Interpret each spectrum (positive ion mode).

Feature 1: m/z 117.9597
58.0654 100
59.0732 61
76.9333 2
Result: Unknown. Eluted at 524 s.

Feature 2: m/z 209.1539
57.0334 100 <C3H5O+>
153.0910 79 <C9H13O2+ (loss of C4H8)>
111.0804 76 <C7H11O+ (loss of C6H10O)>
109.0647 73 <C7H9O+>
117.9594 41
123.0804 41 <C8H11O+ (loss of C5H10O)>
81.0697 40 <C6H9+>
57.0698 40 <C4H9+>
97.0646 34 <C6H9O+>
79.0541 31 <C6H7+>
125.0961 29 <C8H13O+ (loss of C5H8O)>
107.0855 28 <C8H11+>
59.0490 24 <C3H7O+>
93.0698 15 <C7H9+>
Result: The ion is C13H21O2+. Estimated probability 0.99. Eluted at 419 s.

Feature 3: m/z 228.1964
95.0853 100 <C7H11+>
67.0540 65 <C5H7+>
55.0541 58 <C4H7+>
81.0697 57 <C6H9+>
109.1011 31 <C8H13+>
83.0853 19 <C6H11+>
55.9343 18
69.0697 17 <C5H9+>
93.0697 10 <C7H9+>
79.0540 9 <C6H7+>
91.0541 7 <C7H7+>
97.1010 6 <C7H13+>
90.9475 6
57.0698 6 <C4H9+>
Result: The ion is C13H26NO2+. Estimated probability 1.00. Eluted at 502 s.

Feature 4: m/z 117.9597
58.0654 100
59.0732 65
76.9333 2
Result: Unknown. Eluted at 564 s.

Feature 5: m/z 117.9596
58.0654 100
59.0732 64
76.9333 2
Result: No annotation. Eluted at 557 s.

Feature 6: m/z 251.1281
57.0697 100 <C4H9+>
81.0696 34 <C6H9+>
97.0646 15 <C6H9O+>
68.9969 14 <C3HO2+>
69.0697 14 <C5H9+>
177.1275 12 <C12H17O+ (loss of C2H2O3)>
59.0490 10 <C3H7O+>
149.0594 10 <C9H9O2+>
159.1169 8 <C12H15+ (loss of C2H4O4)>
107.0854 6 <C8H11+>
79.0541 6 <C6H7+>
121.1013 6 <C9H13+>
93.0698 5 <C7H9+>
135.0442 5 <C8H7O2+>
Result: Likely formula C14H18O4 ([M+H]+, ion C14H19O4+). Estimated probability 0.98. Eluted at 621 s.
Possible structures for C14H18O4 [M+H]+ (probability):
  3,6-ditert-butylfuro[3,2-b]furan-2,5-dione, CC(C)(C)C1=C2OC(=O)C(C(C)(C)C)=C2OC1=O 0.10
  1,4-ditert-butylfuro[3,4-c]furan-3,6-dione, CC(C)(C)C1=C2C(=O)OC(C(C)(C)C)=C2C(=O)O1 0.07
  C=CC1(C)COC(=O)C12OC(C(C)CC)=CC2=O 0.06
  none of these 0.77

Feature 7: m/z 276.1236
205.0498 100 <C11H9O4+ (loss of C4H9N)>
190.0263 46 <C10H6O4+•>
98.0599 34 <C5H8NO+>
208.8835 23
180.8882 18
175.0392 17 <C10H7O3+>
70.0650 14 <C4H8N+>
147.0437 9 <C9H7O2+>
162.0308 8
226.8934 8
119.0491 6 <C8H7O+>
105.0331 5 <C7H5O+>
92.9579 5
58.8895 5
Result: Likely formula C15H17NO4 ([M+H]+, ion C15H18NO4+). Estimated probability 0.98. Eluted at 463 s.
Possible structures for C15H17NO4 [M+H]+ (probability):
  COc1cc2c(cc1C=CC(=O)N1CCCC1)OCO2 0.20
  COc1cc(C=CC(=O)N2CCCC2)cc2c1OCO2 0.05
  none of these 0.75

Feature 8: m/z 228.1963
95.0853 100 <C7H11+>
67.0540 60 <C5H7+>
81.0696 56 <C6H9+>
55.0541 52 <C4H7+>
55.9343 51
109.1010 28 <C8H13+>
90.9475 19
69.0696 16 <C5H9+>
83.0853 16 <C6H11+>
72.9369 12
73.9447 9
93.0697 9 <C7H9+>
79.0540 8 <C6H7+>
113.9634 8
Result: The ion is C13H26NO2+. Estimated probability 0.98. Eluted at 499 s.

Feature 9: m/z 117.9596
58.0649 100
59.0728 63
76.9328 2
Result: Unknown. Eluted at 568 s.

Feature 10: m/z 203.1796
109.1017 100 <C8H13+ (loss of C7H10)>
95.0860 97 <C7H11+>
105.0703 88 <C8H9+ (loss of C7H14)>
67.0545 84 <C5H7+>
81.0702 79 <C6H9+>
119.0862 73 <C9H11+ (loss of C6H12)>
147.1180 43
133.1020 34 <C10H13+ (loss of C5H10)>
69.0701 32 <C5H9+>
107.0862 31 <C8H11+ (loss of C7H12)>
93.0704 30 <C7H9+>
91.0546 30 <C7H7+>
121.1017 21 <C9H13+ (loss of C6H10)>
55.0544 21 <C4H7+>
Result: The ion is C15H23+. Estimated probability 1.00. Eluted at 396 s.

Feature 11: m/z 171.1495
72.0442 100 <C3H6NO+ (loss of C6H13N)>
53.9389 53
55.0541 50 <C4H7+>
100.1119 39 <C6H14N+ (loss of C3H5NO)>
113.1072 34 <C6H13N2+ (loss of C3H6O)>
78.9968 30
97.0075 16
83.0854 16 <C6H11+ (loss of C3H8N2O)>
89.0707 15 <C3H9N2O+ (loss of C6H10)>
72.0806 14 <C4H10N+ (loss of C5H9NO)>
88.9523 13
70.9415 11
126.9551 8
57.0698 8 <C4H9+>
Result: Likely formula C9H18N2O ([M+H]+, ion C9H19N2O+). Estimated probability 0.91. Eluted at 420 s.
Possible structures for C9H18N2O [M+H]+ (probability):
  3-Cyclohexyl-1,1-dimethylurea, CN(C)C(=O)NC1CCCCC1 0.26
  none of these 0.74

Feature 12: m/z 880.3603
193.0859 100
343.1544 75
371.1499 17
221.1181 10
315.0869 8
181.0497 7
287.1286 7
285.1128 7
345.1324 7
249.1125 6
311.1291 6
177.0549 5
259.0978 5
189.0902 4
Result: No annotation. Eluted at 513 s.

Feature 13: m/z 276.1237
205.0496 100 <C11H9O4+ (loss of C4H9N)>
190.0260 49 <C10H6O4+•>
98.0598 34 <C5H8NO+>
175.0390 13 <C10H7O3+>
70.0648 12 <C4H8N+>
162.0312 6
208.8835 6
147.0439 6 <C9H7O2+>
180.8885 4
119.0490 3
147.0798 2
Result: Likely formula C15H17NO4 ([M+H]+, ion C15H18NO4+). Estimated probability 0.99. Eluted at 470 s.
Possible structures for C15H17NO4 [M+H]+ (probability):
  COc1cc2c(cc1C=CC(=O)N1CCCC1)OCO2 0.49
  COc1cc(C=CC(=O)N2CCCC2)cc2c1OCO2 0.05
  none of these 0.46

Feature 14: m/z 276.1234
205.0498 100 <C11H9O4+ (loss of C4H9N)>
190.0263 50 <C10H6O4+•>
98.0599 35 <C5H8NO+>
180.8884 21
226.8942 20
70.0649 14 <C4H8N+>
175.0395 13 <C10H7O3+>
147.0435 11 <C9H7O2+>
208.8837 10
105.0732 9
133.1041 8
162.0316 8
119.0487 6 <C8H7O+>
250.8057 6
Result: Likely formula C15H17NO4 ([M+H]+, ion C15H18NO4+). Estimated probability 0.97. Eluted at 421 s.
Possible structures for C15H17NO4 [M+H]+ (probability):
  COc1cc2c(cc1C=CC(=O)N1CCCC1)OCO2 0.20
  COc1cc(C=CC(=O)N2CCCC2)cc2c1OCO2 0.05
  none of these 0.75

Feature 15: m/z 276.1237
205.0497 100 <C11H9O4+ (loss of C4H9N)>
190.0262 58 <C10H6O4+•>
98.0598 39 <C5H8NO+>
208.8832 19
70.0649 13 <C4H8N+>
175.0392 12 <C10H7O3+>
180.8887 9
147.0439 7 <C9H7O2+>
162.0308 5
205.0840 4
119.0486 4
163.8670 3
178.7999 3
Result: Likely formula C15H17NO4 ([M+H]+, ion C15H18NO4+). Estimated probability 0.99. Eluted at 473 s.
Possible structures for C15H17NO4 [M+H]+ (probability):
  COc1cc2c(cc1C=CC(=O)N1CCCC1)OCO2 0.49
  COc1cc(C=CC(=O)N2CCCC2)cc2c1OCO2 0.05
  none of these 0.46

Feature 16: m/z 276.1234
205.0496 100 <C11H9O4+ (loss of C4H9N)>
190.0259 60 <C10H6O4+•>
98.0597 38 <C5H8NO+>
70.0648 12 <C4H8N+>
175.0389 11 <C10H7O3+>
226.8938 10
162.0308 8
180.8883 7
147.0439 7 <C9H7O2+>
208.8831 4
119.0486 4 <C8H7O+>
205.0718 4
165.0540 3
71.0724 2
Result: Likely formula C15H17NO4 ([M+H]+, ion C15H18NO4+). Estimated probability 0.99. Eluted at 453 s.
Possible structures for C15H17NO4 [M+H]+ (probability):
  COc1cc2c(cc1C=CC(=O)N1CCCC1)OCO2 0.49
  COc1cc(C=CC(=O)N2CCCC2)cc2c1OCO2 0.05
  none of these 0.46

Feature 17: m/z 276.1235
205.0497 100 <C11H9O4+ (loss of C4H9N)>
190.0259 56 <C10H6O4+•>
98.0597 29 <C5H8NO+>
208.8835 22
175.0391 18 <C10H7O3+>
180.8880 17
105.0333 8 <C7H5O+>
162.0309 7
75.8888 7
147.0439 6 <C9H7O2+>
72.0809 6 <C4H10N+>
162.8786 6
106.8999 5
Result: Likely formula C15H17NO4 ([M+H]+, ion C15H18NO4+). Estimated probability 0.97. Eluted at 509 s.
Possible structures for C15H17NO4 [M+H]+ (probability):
  COc1cc2c(cc1C=CC(=O)N1CCCC1)OCO2 0.19
  COc1cc(C=CC(=O)N2CCCC2)cc2c1OCO2 0.05
  none of these 0.76

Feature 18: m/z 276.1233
205.0497 100 <C11H9O4+ (loss of C4H9N)>
190.0260 55 <C10H6O4+•>
98.0599 34 <C5H8NO+>
208.8832 27
180.8884 20
70.0651 12 <C4H8N+>
175.0395 11 <C10H7O3+>
105.0728 10
162.0312 10
190.8734 9
115.0937 7
133.1048 5
Result: Likely formula C15H17NO4 ([M+H]+, ion C15H18NO4+). Estimated probability 0.96. Eluted at 436 s.
Possible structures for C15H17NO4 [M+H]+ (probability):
  COc1cc2c(cc1C=CC(=O)N1CCCC1)OCO2 0.49
  COc1cc(C=CC(=O)N2CCCC2)cc2c1OCO2 0.05
  none of these 0.46

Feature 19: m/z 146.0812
100.0755 100 <C5H10NO+ (loss of CH2O2)>
82.0649 95 <C5H8N+ (loss of CH2O2 + H2O)>
62.9288 20
56.0493 13 <C3H6N+ (loss of C3H6O3)>
118.0864 12 <C5H12NO2+ (loss of CO)>
74.0597 10 <C3H8NO+ (loss of C3H4O2)>
86.0602 8 <C4H8NO+ (loss of C2H4O2)>
59.9300 6
63.9272 6
60.9380 5
72.0804 4 <C4H10N+ (loss of C2H2O3)>
55.9343 4
77.9409 4
67.0414 4
Result: Likely formula C6H11NO3 ([M+H]+, ion C6H12NO3+). Class: Carboxylic acids and derivatives. Estimated probability 0.98. Eluted at 383 s.
Possible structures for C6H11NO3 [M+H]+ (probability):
  CN1CC(O)CC1C(=O)O 0.37
  O=C(O)C1CCC(O)CN1 0.07
  (4-hydroxy-1-methylpyrrolidin-2-yl) formate, CN1CC(O)CC1OC=O 0.04
  none of these 0.52

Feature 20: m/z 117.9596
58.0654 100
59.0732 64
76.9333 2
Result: Unassigned. Eluted at 417 s.

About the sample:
Sample origin: Piper
Instrument: Orbitrap ID-X
Study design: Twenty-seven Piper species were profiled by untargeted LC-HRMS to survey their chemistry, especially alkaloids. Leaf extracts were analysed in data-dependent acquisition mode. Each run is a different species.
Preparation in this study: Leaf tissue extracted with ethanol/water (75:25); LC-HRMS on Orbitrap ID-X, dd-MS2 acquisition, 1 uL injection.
Material: leaf
Extract: ethanol/water 75:25
Method: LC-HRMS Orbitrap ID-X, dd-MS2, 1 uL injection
Project: Piper Plants LC-HRMS Screening
Keywords: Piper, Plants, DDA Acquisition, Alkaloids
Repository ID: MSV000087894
